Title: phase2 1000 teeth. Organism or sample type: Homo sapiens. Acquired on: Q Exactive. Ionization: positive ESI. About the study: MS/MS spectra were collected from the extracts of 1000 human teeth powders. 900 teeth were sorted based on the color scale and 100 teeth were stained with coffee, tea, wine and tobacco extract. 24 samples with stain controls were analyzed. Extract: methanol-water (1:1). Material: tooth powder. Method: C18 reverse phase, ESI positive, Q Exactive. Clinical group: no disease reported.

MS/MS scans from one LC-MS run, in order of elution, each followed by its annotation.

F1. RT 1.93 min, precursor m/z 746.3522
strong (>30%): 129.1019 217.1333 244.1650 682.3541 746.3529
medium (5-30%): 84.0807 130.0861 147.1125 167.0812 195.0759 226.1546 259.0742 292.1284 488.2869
Ion C35H52N7O9S+, likely [M+H]+ of C35H51N7O9S; structure open. Likely class: Polypeptides.
Peaks:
746.3529 C35H52N7O9S+ precursor
682.3541 C34H48N7O8+ (CH4OS lost)
292.1284 C14H18N3O4+
244.1650 C11H22N3O3+
226.1546 C11H20N3O2+
217.1333 C13H17N2O+
195.0759 C9H11N2O3+
167.0812 C8H11N2O2+
147.1125 C6H15N2O2+
130.0861 C6H12NO2+
129.1019 C6H13N2O+
84.0807 C5H10N+
Ranked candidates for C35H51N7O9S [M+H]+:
CS(=O)CCC(NC(=O)C1CCC(=O)N1)C(=O)N1CCCC1C(=O)NC(Cc1ccccc1)C(=O)N1CCCC1C(=O)NC(CCCCN)C(=O)O (in silico): 0.21
something else: 0.79

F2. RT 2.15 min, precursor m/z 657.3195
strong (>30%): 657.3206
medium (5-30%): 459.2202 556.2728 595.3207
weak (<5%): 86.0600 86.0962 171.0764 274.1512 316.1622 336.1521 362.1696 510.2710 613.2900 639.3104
Ion C30H46N6NaO9+, likely [M+Na]+ of C30H46N6O9; structure open. Likely class: Polypeptides.
Peaks:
657.3206 C30H46N6NaO9+ precursor
639.3104 C30H44N6NaO8+ (H2O lost)
595.3207 C29H44N6NaO6+ (CH2O3 lost)
510.2710 C27H36N5O5+
362.1696 C18H24N3O5+
171.0764 C7H11N2O3+
86.0962 C5H12N+
86.0600 C4H8NO+
Ranked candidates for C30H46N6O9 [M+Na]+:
CC(C)CC(NC(=O)C1CCCN1C(=O)C1CCC(=O)N1)C(=O)N1CCCC1C(=O)N1CCCC1C(=O)NC(C(=O)O)C(C)O (in silico): 0.13
CCC(C)C(NC(=O)C1CCCN1C(=O)C1CCC(=O)N1)C(=O)N1CCCC1C(=O)N1CCCC1C(=O)NC(C(=O)O)C(C)O (in silico): 0.07
something else: 0.80

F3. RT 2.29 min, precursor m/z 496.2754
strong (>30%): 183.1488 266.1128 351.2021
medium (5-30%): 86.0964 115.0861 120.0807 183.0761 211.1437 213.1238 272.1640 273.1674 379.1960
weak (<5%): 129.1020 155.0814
Ion C23H38N5O7+, likely [M+H]+ of C23H37N5O7; structure open. Likely class: Polypeptides.
Peaks:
379.1960 C18H27N4O5+
351.2021 C17H27N4O4+
272.1640 C17H22NO2+
266.1128 C12H16N3O4+
213.1238 C10H17N2O3+
211.1437 C11H19N2O2+
183.1488 C10H19N2O+
183.0761 C8H11N2O3+
129.1020 C6H13N2O+
120.0807 C8H10N+
115.0861 C5H11N2O+
86.0964 C5H12N+
Ranked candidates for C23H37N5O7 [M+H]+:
CCC(C)C(NC(=O)C1CCCN1C(=O)CNC(=O)C1CCC(=O)N1)C(=O)NC(C(=O)O)C(C)C (in silico): 0.15
CC(C)CC(NC(=O)C1CCCN1C(=O)CNC(=O)C1CCC(=O)N1)C(=O)NC(C(=O)O)C(C)C (in silico): 0.04
something else: 0.81

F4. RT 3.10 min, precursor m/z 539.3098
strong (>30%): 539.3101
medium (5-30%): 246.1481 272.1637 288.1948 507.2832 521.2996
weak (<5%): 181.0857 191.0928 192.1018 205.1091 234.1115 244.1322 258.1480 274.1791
Ion C31H43N2O6+, likely [M+H]+ of C31H42N2O6; structure open.
Peaks:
539.3101 C31H43N2O6+ precursor
521.2996 C31H41N2O5+ (H2O lost)
507.2832 C30H39N2O5+ (CH4O lost)
288.1948 C18H26NO2+
274.1791 C17H24NO2+
272.1637 C17H22NO2+
258.1480 C16H20NO2+
246.1481 C15H20NO2+
244.1322 C15H18NO2+
234.1115 C13H16NO3+
205.1091 C12H15NO2+•
192.1018 C11H14NO2+
191.0928 C11H13NO2+•
181.0857 C10H13O3+
Ranked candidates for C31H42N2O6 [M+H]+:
CCC1C[N+]2([O-])CCc3cc(OC)c(OC)cc3C2CC1CC1c2cc(OC)c(OC)cc2CCN1C(C)=O (in silico): 0.12
something else: 0.88

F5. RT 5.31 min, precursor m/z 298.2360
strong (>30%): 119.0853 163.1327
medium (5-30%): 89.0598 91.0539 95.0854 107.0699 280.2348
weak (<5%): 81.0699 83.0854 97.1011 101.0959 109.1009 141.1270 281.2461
Ion C17H32NO3+, likely [M+NH4]+ of C17H28O3; structure open. Likely class: Benzene and substituted derivatives.
Peaks:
163.1327 C8H19O3+
119.0853 C9H11+
109.1009 C8H13+
107.0699 C4H11O3+
95.0854 C7H11+
91.0539 C7H7+
83.0854 C6H11+
Ranked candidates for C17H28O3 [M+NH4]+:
CCCCOCCOCCOC(C)(C)c1ccccc1 (in silico): 0.14
something else: 0.86
